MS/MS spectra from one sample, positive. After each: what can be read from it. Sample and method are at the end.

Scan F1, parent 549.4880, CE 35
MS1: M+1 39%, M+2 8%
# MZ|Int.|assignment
67.0546|9|C5H7+
69.0703|11|C5H9+
71.0860|10|C5H11+
81.0704|15|C6H9+
83.0860|10|C6H11+
85.1016|6|C6H13+
95.0860|16|C7H11+
97.1017|6|C7H13+
109.1017|8|C8H13+
549.4899|100|C35H65O4+ precursor
-> The ion is C35H65O4+. Likely class: Glycerolipids. (p = 1.00). Eluted at 1.0 min.

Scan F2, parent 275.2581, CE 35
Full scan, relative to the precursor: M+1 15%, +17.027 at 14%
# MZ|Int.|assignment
57.0338|2|
57.0702|47|C4H9+
59.0495|100|C3H7O+
69.0702|3|
71.0860|41|C5H11+
85.1016|29|C6H13+
117.0914|4|
218.0737|2|
-> C16H35O3+; most likely C16H34O3 as [M+H]+. No structure assigned. (p = 0.99). Eluted at 1.0 min.
Candidates for C16H34O3 [M+H]+, with the chance of each: 1-(1-decoxypropan-2-yloxy)propan-2-ol, CCCCCCCCCCOCC(C)OCC(C)O 0.11; CC(C)CCCC(C)CCOCC(C)OCC(C)O (in silico) 0.08; other 0.81

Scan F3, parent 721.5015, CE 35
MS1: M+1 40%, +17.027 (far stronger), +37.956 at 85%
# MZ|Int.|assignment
67.0546|6|C5H7+
69.0703|7|C5H9+
71.0860|7|C5H11+
81.0703|11|C6H9+
83.0860|8|C6H11+
95.0860|12|C7H11+
97.1017|5|C7H13+
109.1017|5|C8H13+
121.1017|4|C9H13+
549.4899|100|C35H65O4+
-> C38H74O10P+; most likely C38H73O10P as [M+H]+. No structure assigned. Likely class: Glycerophospholipids. (p = 0.97). Eluted at 1.0 min.

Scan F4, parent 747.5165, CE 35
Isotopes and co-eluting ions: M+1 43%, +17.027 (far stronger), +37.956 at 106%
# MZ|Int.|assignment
67.0546|8|C5H7+
69.0703|11|C5H9+
81.0703|13|C6H9+
83.0860|9|C6H11+
95.0860|13|C7H11+
97.1017|7|C7H13+
109.1016|6|C8H13+
121.1017|7|C9H13+
135.1174|6|C10H15+
575.5056|100|C37H67O4+
-> Ion formula probably C40H76O10P+. Eluted at 1.0 min.

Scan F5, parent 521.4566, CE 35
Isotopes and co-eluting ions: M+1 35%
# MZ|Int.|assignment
57.0702|10|C4H9+
67.0546|10|C5H7+
69.0703|11|C5H9+
71.0859|11|C5H11+
81.0703|15|C6H9+
83.0860|11|C6H11+
95.0860|19|C7H11+
109.1017|9|C8H13+
121.1016|7|C9H13+
521.4584|100|C33H61O4+ precursor
-> The ion is C33H61O4+. Likely class: Glycerolipids. (p = 0.99). Eluted at 1.0 min.

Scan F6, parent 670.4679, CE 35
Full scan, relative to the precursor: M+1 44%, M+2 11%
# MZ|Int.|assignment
91.0547|3|
119.0861|100|C9H11+
129.0552|2|
133.0654|2|
135.0810|2|
385.2964|4|
653.4439|8|C40H61O7+ (loss of NH3)
-> Ion formula probably C40H64NO7+. (p = 0.77). Eluted at 1.0 min.

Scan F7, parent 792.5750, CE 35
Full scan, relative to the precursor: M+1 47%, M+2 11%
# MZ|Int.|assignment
69.0703|9|C5H9+
81.0703|11|C6H9+
83.0860|7|C6H11+
95.0860|12|C7H11+
97.1017|5|C7H13+
109.1016|6|C8H13+
121.1017|5|C9H13+
219.1751|9|C15H23O+
575.5059|8|C37H67O4+
603.5371|100|C39H71O4+
-> Fragments are those of a phosphatidylglycerol (or its isomer BMP). Mass fits PG 36:2, C42H79O10P, as [M+NH4]+. Only the total of carbons and double bonds is known. Eluted at 1.0 min.

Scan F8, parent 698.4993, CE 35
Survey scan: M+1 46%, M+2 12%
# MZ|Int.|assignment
91.0547|3|
111.0445|2|
119.0861|100|C9H11+
133.0653|2|
135.0810|2|
413.3277|3|
681.4749|7|C42H65O7+ (loss of NH3)
-> C42H68NO7+; most likely C42H64O7 as [M+NH4]+. No structure assigned. (p = 0.71). Eluted at 1.0 min.
Candidates for C42H64O7 [M+NH4]+, with the chance of each: CCCCCCCCCCCCCCCCCC(=O)OCC(O)C1OC(c2ccc(C)c(C)c2)OC2COC(c3ccc(C)c(C)c3)OC21 0.33; other 0.67

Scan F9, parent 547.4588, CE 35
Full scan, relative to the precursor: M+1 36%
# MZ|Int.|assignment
69.0703|3|
81.0703|4|
95.0860|3|
119.0860|8|C9H11+
208.1452|3|
209.1292|8|C11H17N2O2+
218.1296|4|C12H16N3O+
292.2031|21|C16H26N3O2+
512.4229|5|C32H54N3O2+ (loss of H2O + NH3)
530.4338|100|C32H56N3O3+ (loss of NH3)
-> Ion formula probably C32H59N4O3+. (p = 0.82). Eluted at 1.0 min.

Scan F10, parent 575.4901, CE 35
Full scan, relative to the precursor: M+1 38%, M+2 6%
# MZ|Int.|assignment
67.0546|4|
69.0703|5|C5H9+
81.0703|5|C6H9+
83.0860|4|
95.0860|6|C7H11+
209.1292|9|C11H17N2O2+
218.1296|5|C12H16N3O+
292.2031|22|C16H26N3O2+
540.4545|5|C34H58N3O2+ (loss of H2O + NH3)
558.4653|100|C34H60N3O3+ (loss of NH3)
-> Ion formula probably C34H63N4O3+. (p = 0.80). Eluted at 1.0 min.

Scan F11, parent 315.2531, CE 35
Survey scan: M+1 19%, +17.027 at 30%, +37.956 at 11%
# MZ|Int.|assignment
69.0703|31|C5H9+
81.0703|24|C6H9+
93.0703|22|C7H9+
95.0860|13|C7H11+
97.1016|15|C7H13+
121.1017|54|C9H13+
139.1123|65|C9H15O+
185.1178|30|C10H17O3+
203.1285|100|C10H19O4+
259.1913|28|C14H27O4+ (loss of C4H8)
-> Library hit: Dibutyl sebacate; C18H34O4; [M+H]+; CCCCOC(=O)CCCCCCCCC(=O)OCCCC. Compound class: Lipids and lipid-like molecules > Fatty Acyls. Eluted at 1.1 min.

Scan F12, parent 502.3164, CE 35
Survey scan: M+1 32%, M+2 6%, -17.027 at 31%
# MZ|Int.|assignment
85.0653|7|C5H9O+
91.0547|10|C7H7+
111.0810|8|
127.0760|6|
133.1019|100|C10H13+
149.0968|28|C10H13O+
153.0917|9|C9H13O2+
171.1023|17|C9H15O3+
189.1129|16|C9H17O4+
485.2917|5|C29H41O6+ (loss of NH3)
-> [M+NH4]+ of C29H40O6; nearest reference OCC(O)C1OC(c2ccc(CCC)cc2)OC2C(CCC)OC(c3ccc(CCC)cc3)OC12, or a close isomer. Compound class: Benzene and substituted derivatives. Eluted at 1.1 min.

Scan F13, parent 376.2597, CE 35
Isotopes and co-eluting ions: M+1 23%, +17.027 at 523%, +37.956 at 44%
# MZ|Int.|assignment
57.0704|14|C4H9+
125.0716|2|C6H9N2O+
126.0556|3|C6H8NO2+
209.1295|9|C11H17N2O2+
218.1298|4|C12H16N3O+
275.1767|6|C16H23N2O2+
292.2033|6|C16H26N3O2+ (loss of C5H8O)
293.1873|7|C16H25N2O3+ (loss of C5H9N)
302.1877|14|C17H24N3O2+ (loss of C4H10O)
376.2613|100|C21H34N3O3+ precursor
-> The ion is C21H34N3O3+. Likely class: Benzene and substituted derivatives. (p = 0.97). Eluted at 1.1 min.

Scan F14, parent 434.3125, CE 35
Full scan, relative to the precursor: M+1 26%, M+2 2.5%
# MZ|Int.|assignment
59.0609|55|C2H7N2+
69.0339|8|C4H5O+
107.0861|16|C8H11+
108.0894|9|
119.0862|100|C9H11+
120.0896|63|
121.0927|15|
135.0811|30|C9H11O+
136.0844|20|
417.2193|9|
-> The ion is C23H40N5O3+. This ion alone may not settle the call. (p = 0.95). Eluted at 1.1 min.

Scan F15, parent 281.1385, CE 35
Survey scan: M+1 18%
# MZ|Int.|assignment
61.0288|15|C2H5O2+
69.0339|60|C4H5O+
83.0496|16|C5H7O+
85.0289|18|C4H5O2+
91.0547|10|C7H7+
105.0704|9|C8H9+
107.0861|100|C8H11+
111.0446|10|C6H7O2+
119.0861|9|C9H11+
135.0811|99|C9H11O+
-> The ion is C15H21O5+. (p = 1.00). Eluted at 1.1 min.
Candidates for C15H22O6 [M+H-H2O]+, with the chance of each: Cc1ccc(C2OC(CO)C(O)C(C(O)CO)O2)cc1C 0.27; Cc1ccc(C2OCC(O)C(C(O)C(O)CO)O2)cc1C 0.09; Cc1ccc(C2OCC(O)C(C(O)C(O)CO)O2)c(C)c1 0.07; other 0.57

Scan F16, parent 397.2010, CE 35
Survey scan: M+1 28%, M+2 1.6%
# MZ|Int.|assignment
69.0336|3|
91.0545|2|
119.0860|100|C9H11+
133.0653|4|
379.2695|10|
380.2722|8|
397.2014|2|C24H29O5+ precursor
-> The ion is C24H29O5+. (p = 0.96). Eluted at 1.1 min.
Candidates for C24H30O6 [M+H-H2O]+, with the chance of each: Dimethyldibenzylidene sorbitol, Cc1ccc(C2OC3COC(c4ccc(C)c(C)c4)OC3C(C(O)CO)O2)cc1C 0.21; Cc1ccc(C)c(C2OC3COC(c4cc(C)ccc4C)OC3C(C(O)CO)O2)c1 0.07; other 0.72

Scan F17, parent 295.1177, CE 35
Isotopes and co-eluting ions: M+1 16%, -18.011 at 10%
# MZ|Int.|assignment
69.0338|2|C4H5O+
81.0338|2|C5H5O+
85.0286|3|C4H5O2+
97.0288|6|
105.0704|11|C8H9+
107.0858|4|
123.0808|5|
127.0394|3|
133.0653|100|C9H9O+
151.0757|3|C9H11O2+
-> Level 3: related to the [M+H-H2O]+ ion of Glucopyranose, 1-O-[(2E)-3-(2-hydroxyphenyl)-1-oxo-2-propen-1-yl]-, O=C(C=Cc1ccccc1O)OC1OC(CO)C(O)C(O)C1O, with +H2 -O (-13.9793 Da). That gives C15H19O6+. The link is tentative. Eluted at 1.1 min.

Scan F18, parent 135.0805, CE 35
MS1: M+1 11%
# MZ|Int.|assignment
65.0390|16|C5H5+ (loss of C4H6O)
79.0547|10|C6H7+ (loss of C3H4O)
91.0547|90|C7H7+ (loss of C2H4O)
92.0624|3|
105.0704|27|C8H9+ (loss of CH2O)
107.0860|100|C8H11+ (loss of CO)
109.0653|17|C7H9O+ (loss of C2H2)
119.0610|6|
135.0811|11|C9H11O+ precursor
-> The ion is C9H11O+. Likely class: Benzene and substituted derivatives. (p = 1.00). Eluted at 1.1 min.

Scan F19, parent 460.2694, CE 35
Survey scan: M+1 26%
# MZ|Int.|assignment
69.0339|4|
107.0860|8|C8H11+
119.0862|100|C9H11+
129.0551|2|
133.0653|2|
135.0810|23|C9H11O+
281.1393|5|C15H21O5+
415.2130|12|C24H31O6+ (loss of C2H7N)
-> The ion is best explained as C26H38NO6+. Eluted at 1.1 min.

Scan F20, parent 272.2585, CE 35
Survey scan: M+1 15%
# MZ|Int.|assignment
57.0702|7|C4H9+
58.0655|5|C3H8N+
62.0604|3|
70.0656|4|
71.0859|3|
86.0605|17|C4H8NO+
100.0762|27|C5H10NO+
118.0868|3|
254.2487|100|C16H32NO+ (loss of H2O)
272.2594|37|C16H34NO2+ precursor
-> C16H34NO2+; most likely C16H33NO2 as [M+H]+. No structure assigned. (p = 0.80). Eluted at 1.2 min.
Candidates for C16H33NO2 [M+H]+, with the chance of each: CCCCCCCCCCCCN1CCOC(O)C1 (in silico) 0.11; other 0.89

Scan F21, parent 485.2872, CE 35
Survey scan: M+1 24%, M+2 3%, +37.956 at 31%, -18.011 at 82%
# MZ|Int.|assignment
57.0702|4|
71.0859|9|
81.0703|4|
83.0860|4|
85.1016|5|
95.0860|6|
98.9846|8|
155.0109|10|C3H8O5P+
313.2750|100|C19H37O3+
449.2679|10|C22H42O7P+ (loss of 2 H2O)
-> Level 3: C22H45O9P | [M+H]+ | LPG 16:0 or isomer. Belongs to lysophosphatidylglycerol. Eluted at 1.2 min.

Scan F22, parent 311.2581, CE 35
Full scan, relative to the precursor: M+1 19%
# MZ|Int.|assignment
55.0546|27|C4H7+
57.0339|20|C3H5O+
67.0546|24|C5H7+
69.0703|49|C5H9+
81.0704|27|C6H9+
83.0859|30|C6H11+
93.0703|15|C7H9+
95.0861|23|C7H11+
97.1016|16|C7H13+
311.2591|100|C19H35O3+ precursor
-> The ion is C19H35O3+. Likely class: Glycerolipids. (p = 1.00). Eluted at 1.2 min.

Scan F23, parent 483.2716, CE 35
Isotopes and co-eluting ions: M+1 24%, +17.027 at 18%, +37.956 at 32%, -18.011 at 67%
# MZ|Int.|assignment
69.0703|9|C5H9+
81.0703|8|C6H9+
83.0860|7|C6H11+
95.0860|7|C7H11+
97.1016|5|C7H13+
98.9846|5|H4O4P+
121.1017|5|C9H13+
155.0110|7|C3H8O5P+
311.2592|100|C19H35O3+
447.2522|7|C22H40O7P+ (loss of 2 H2O)
-> C22H44O9P+; most likely C22H43O9P as [M+H]+. No structure assigned. Likely class: Glycerophospholipids. (p = 0.97). Eluted at 1.2 min.

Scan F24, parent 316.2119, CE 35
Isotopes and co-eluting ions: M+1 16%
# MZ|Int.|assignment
62.0604|6|C2H8NO+
81.0703|12|C6H9+
84.0812|9|C5H10N+
95.0856|2|
102.0918|100|C5H12NO+
115.0394|6|C5H7O3+
123.1173|19|C9H15+
128.1074|3|
316.2128|49|C16H30NO5+ precursor
-> C16H30NO5+; most likely C16H29NO5 as [M+H]+. No structure assigned. Likely class: Fatty Acyls. (p = 0.90). Eluted at 1.3 min.
Candidates for C16H29NO5 [M+H]+, with the chance of each: COC(=O)CCC(=O)OCCN1C(C)(C)CC(O)CC1(C)C 0.11; CC1(C)CC(OC(=O)CCCC(=O)O)CC(C)(C)N1CCO (in silico) 0.03; COC(=O)CCC(=O)OC1CC(C)(C)N(CCO)C(C)(C)C1 (in silico) 0.03; other 0.83

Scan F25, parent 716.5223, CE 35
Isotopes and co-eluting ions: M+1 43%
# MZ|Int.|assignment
67.0546|7|C5H7+
69.0703|9|C5H9+
81.0703|11|C6H9+
83.0860|8|C6H11+
95.0860|11|C7H11+
97.1017|5|C7H13+
109.1017|5|C8H13+
121.1017|6|C9H13+
135.1174|5|C10H15+
575.5057|100|C37H67O4+
-> [M+H]+ of PE 34:2, C39H74NO8P (rule-based lipid annotation). Sum composition; the individual chains are not resolved. Eluted at 1.3 min.

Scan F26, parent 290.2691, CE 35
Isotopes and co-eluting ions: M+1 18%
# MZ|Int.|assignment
58.0655|4|C3H8N+
71.0859|3|C5H11+
74.0604|8|C3H8NO+
88.0762|27|C4H10NO+
118.0867|5|C5H12NO2+
122.0817|5|C4H12NO3+
228.2330|3|C14H30NO+ (loss of C2H6O2)
242.2487|37|C15H32NO+ (loss of CH4O2)
272.2593|2|C16H34NO2+ (loss of H2O)
290.2701|100|C16H36NO3+ precursor
-> Ion formula probably C16H36NO3+. (p = 0.50). Eluted at 1.3 min.

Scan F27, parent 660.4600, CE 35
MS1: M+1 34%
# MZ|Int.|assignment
67.0546|7|C5H7+
69.0703|7|C5H9+
81.0703|10|C6H9+
83.0859|10|C6H11+
93.0703|4|C7H9+
95.0860|9|C7H11+
109.1016|6|C8H13+
121.1017|8|C9H13+
135.1174|6|C10H15+
519.4426|100|C33H59O4+
-> phosphatidylethanolamine; PE 30:2; C35H66NO8P; [M+H]+. Eluted at 1.4 min.

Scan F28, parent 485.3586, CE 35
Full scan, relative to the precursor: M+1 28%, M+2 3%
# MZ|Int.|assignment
81.0703|4|C6H9+
84.0812|5|C5H10N+
102.0919|88|C5H12NO+
123.1173|9|C9H15+
128.1075|5|C7H14NO+
184.1702|5|C11H22NO+
302.1972|10|C15H28NO5+
485.3604|100|C26H49N2O6+ precursor
-> The ion is C26H49N2O6+. Likely class: Piperidines. (p = 0.99). Eluted at 1.4 min.

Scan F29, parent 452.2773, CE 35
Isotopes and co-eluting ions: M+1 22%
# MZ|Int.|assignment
62.0605|5|C2H8NO+
67.0547|4|C5H7+
69.0703|8|C5H9+
81.0704|7|C6H9+
83.0860|7|C6H11+
95.0860|6|C7H11+
97.1017|4|C7H13+
121.1018|5|C9H13+
280.2646|4|C18H34NO+
311.2595|100|C19H35O3+
-> lysophosphatidylethanolamine; LPE 16:1; C21H42NO7P; [M+H]+. The chain is known only by its carbons and double bonds. Eluted at 1.4 min.

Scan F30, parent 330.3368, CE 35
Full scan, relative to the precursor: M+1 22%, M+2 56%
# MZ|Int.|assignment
57.0703|2|C4H9+
70.0656|8|C4H8N+
71.0860|2|C5H11+
85.1017|1|C6H13+
88.0762|11|C4H10NO+
102.0919|3|C5H12NO+
106.0868|6|C4H12NO2+
286.3114|1|C18H40NO+ (loss of C2H4O)
312.3274|6|C20H42NO+ (loss of H2O)
330.3381|100|C20H44NO2+ precursor
-> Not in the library, but it fragments like Lauryldiethanolamine (CCCCCCCCCCCCN(CCO)CCO) offset by +56.0626 = +C4H8. That gives C20H43NO2 ([M+H]+). Suggests C4H8 more (longer chain). Eluted at 1.4 min.

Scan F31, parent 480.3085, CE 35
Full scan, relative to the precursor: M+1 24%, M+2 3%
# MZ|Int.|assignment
62.0605|14|C2H8NO+
67.0546|5|C5H7+
69.0703|8|C5H9+
81.0703|7|C6H9+
83.0860|7|C6H11+
95.0860|8|C7H11+
97.1017|5|C7H13+
308.2960|9|C20H38NO+
339.2909|100|C21H39O3+
462.2998|6|C23H45NO6P+ (loss of H2O)
-> Lipid: LPE 18:1 (C23H46NO7P, [M+H]+). The chain is known only by its carbons and double bonds. Eluted at 1.4 min.

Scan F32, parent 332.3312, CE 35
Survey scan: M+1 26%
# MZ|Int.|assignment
58.0656|21|C3H8N+
91.0548|68|C7H7+
240.2696|24|C16H34N+ (loss of C7H8)
332.3322|100|C23H42N+ precursor
-> Benzyl-dimethyl-tetradecylammonium, CCCCCCCCCCCCCC[N+](C)(C)Cc1ccccc1 or a close isomer (C23H42N, [M]+). Likely class: Benzene and substituted derivatives. (p = 0.97). Eluted at 1.4 min.
Candidates for C23H42N [M]+, with the chance of each: Benzyl-dimethyl-tetradecylammonium, CCCCCCCCCCCCCC[N+](C)(C)Cc1ccccc1 0.97; other 0.03

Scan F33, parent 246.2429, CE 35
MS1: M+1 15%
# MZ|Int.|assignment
70.0655|12|
71.0859|1|C5H11+
85.1016|1|C6H13+
88.0762|16|
102.0918|5|
106.0867|7|
202.2174|1|C12H28NO+ (loss of C2H4O)
228.2330|6|C14H30NO+ (loss of H2O)
246.2438|100|C14H32NO2+ precursor
-> The ion is C14H32NO2+. (p = 1.00). Eluted at 1.4 min.

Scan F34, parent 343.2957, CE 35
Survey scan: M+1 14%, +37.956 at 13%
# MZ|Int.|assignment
57.0701|4|C4H9+
71.0857|3|C5H11+
85.1014|3|C6H13+
95.0857|4|C7H11+
183.1749|5|C12H23O+
240.2329|100|C15H30NO+
-> [M+H]+ of Lauramidopropyl betaine (C19H38N2O3); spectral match. CCCCCCCCCCCC(=O)NCCC[N+](C)(C)CC(=O)[O-] The spectrum does not place double bonds or branches. Belongs to Organic acids and derivatives > Carboxylic acids and derivatives. Eluted at 1.4 min.

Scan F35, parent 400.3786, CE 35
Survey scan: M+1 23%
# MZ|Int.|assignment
69.0701|3|C5H9+
70.0655|6|C4H8N+
88.0762|14|C4H10NO+
102.0916|5|C5H12NO+
240.2339|2|C15H30NO+
296.2958|2|C19H38NO+
297.2995|5|
338.3427|28|C22H44NO+ (loss of C2H6O2)
382.3696|3|C24H48NO2+ (loss of H2O)
400.3800|100|C24H50NO3+ precursor
-> C24H50NO3+; most likely C24H49NO3 as [M+H]+. No structure assigned. Likely class: Organonitrogen compounds. (p = 0.72). Eluted at 1.4 min.
Candidates, with the chance of each: CCCCCCCCC=CCCCCCCCCN(CCO)CCOCCO as [M+H]+ 0.34; tris(2-hydroxyethyl)-[(Z)-octadec-9-enyl]azanium, CCCCCCCCC=CCCCCCCCC[N+](CCO)(CCO)CCO as [M]+ 0.04; other 0.62

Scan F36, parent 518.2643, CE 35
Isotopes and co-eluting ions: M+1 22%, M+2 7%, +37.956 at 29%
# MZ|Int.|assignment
56.0253|4|
162.8137|3|
162.9930|4|C3H9KO3P+
179.9827|8|C2H8KNO4P+
212.0999|3|
258.8325|4|
265.9231|4|
457.2131|7|C21H39KO6P+ (loss of C2H7NO)
475.2233|37|C21H41KO7P+ (loss of C2H5N)
518.2666|100|C23H46KNO7P+ precursor
-> [M+K]+ of LPE 18:1, C23H46NO7P. This ion alone may not settle the call. (p = 0.91). Eluted at 1.4 min.

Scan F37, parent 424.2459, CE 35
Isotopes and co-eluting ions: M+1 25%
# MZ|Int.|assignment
69.0578|8|
77.0782|7|
121.1015|11|C9H13+
198.9709|7|
223.8702|8|
268.2466|7|
283.2279|100|C17H31O3+
291.1677|7|
330.3379|22|
373.3306|7|
-> Lipid: LPE 14:1 (C19H38NO7P, [M+H]+). Double-bond position and branching are not determined. Eluted at 1.4 min.

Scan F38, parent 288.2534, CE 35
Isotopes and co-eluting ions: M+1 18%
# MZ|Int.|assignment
57.0701|5|C4H9+
70.0653|8|
88.0759|11|
102.0915|4|
106.0864|4|
112.8962|14|
118.0865|5|
183.1748|11|C12H23O+
270.2437|17|C16H32NO2+ (loss of H2O)
288.2544|100|C16H34NO3+ precursor
-> The ion is C16H34NO3+. (p = 1.00). Eluted at 1.5 min.

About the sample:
Sample origin: Vibrio cholerae
Mass spectrometer: Thermo Fusion Orbitrap
Study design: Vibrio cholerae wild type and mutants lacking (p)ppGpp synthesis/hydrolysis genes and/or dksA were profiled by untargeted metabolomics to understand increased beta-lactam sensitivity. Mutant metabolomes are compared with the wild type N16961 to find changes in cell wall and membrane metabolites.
Method: hilic pos
Material: bacterial cells
Strain: N16961 background
Title: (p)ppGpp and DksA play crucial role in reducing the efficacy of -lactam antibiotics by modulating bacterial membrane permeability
